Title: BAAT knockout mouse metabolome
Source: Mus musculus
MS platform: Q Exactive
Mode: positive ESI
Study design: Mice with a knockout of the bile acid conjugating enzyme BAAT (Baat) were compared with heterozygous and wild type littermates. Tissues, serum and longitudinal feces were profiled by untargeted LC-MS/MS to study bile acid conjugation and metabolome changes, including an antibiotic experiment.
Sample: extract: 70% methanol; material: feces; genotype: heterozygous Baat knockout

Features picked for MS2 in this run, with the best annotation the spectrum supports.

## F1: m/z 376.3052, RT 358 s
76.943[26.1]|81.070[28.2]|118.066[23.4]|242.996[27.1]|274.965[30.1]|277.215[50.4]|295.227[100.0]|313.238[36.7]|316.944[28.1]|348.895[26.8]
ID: Ion formula C20H42NO5+; adduct and structure open. Confidence 0.92.
Peak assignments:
- 81.070 C6H9+
- 277.215 C18H29O2+ (loss of C2H13NO3)
- 295.227 C18H31O3+ (loss of C2H11NO2)
- 313.238 C18H33O4+ (loss of C2H9NO)
Possible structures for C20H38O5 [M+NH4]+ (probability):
- ethyl 11-(2-butyl-1,3-dioxolan-2-yl)-3-hydroxyundecanoate, CCCCC1(CCCCCCCCC(O)CC(=O)OCC)OCCO1, p=0.10
- ethyl 3-hydroxy-10-(2-pentyl-1,3-dioxolan-2-yl)decanoate, CCCCCC1(CCCCCCCC(O)CC(=O)OCC)OCCO1, p=0.07
- 9,13-dihydroxy-12-ethoxy-10-octadecenoic acid, CCCCCC(O)C(C=CC(O)CCCCCCCC(=O)O)OCC, p=0.03
- none of these, p=0.80

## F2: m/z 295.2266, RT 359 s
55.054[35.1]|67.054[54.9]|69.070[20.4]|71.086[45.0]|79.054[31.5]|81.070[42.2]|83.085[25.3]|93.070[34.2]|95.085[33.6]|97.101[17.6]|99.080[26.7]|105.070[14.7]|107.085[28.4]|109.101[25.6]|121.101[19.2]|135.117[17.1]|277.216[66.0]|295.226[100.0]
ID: Ion formula C18H31O3+; adduct and structure open. Confidence 1.00.
Peak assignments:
- 55.054 C4H7+
- 67.054 C5H7+
- 69.070 C5H9+
- 71.086 C5H11+
- 79.054 C6H7+
- 81.070 C6H9+
- 83.085 C6H11+
- 93.070 C7H9+
- 95.085 C7H11+
- 97.101 C7H13+ (loss of C11H18O3)
- 99.080 C6H11O+ (loss of C12H20O2)
- 105.070 C8H9+ (loss of C10H22O3)
- 107.085 C8H11+ (loss of C10H20O3)
- 109.101 C8H13+ (loss of C10H18O3)
- 121.101 C9H13+ (loss of C9H18O3)
- 135.117 C10H15+ (loss of C8H16O3)
- 277.216 C18H29O2+ (loss of H2O)
- 295.226 precursor

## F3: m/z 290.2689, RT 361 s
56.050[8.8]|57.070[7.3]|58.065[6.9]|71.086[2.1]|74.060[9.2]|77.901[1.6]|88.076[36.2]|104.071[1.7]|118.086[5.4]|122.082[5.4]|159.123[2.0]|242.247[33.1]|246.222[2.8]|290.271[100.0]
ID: Unassigned.
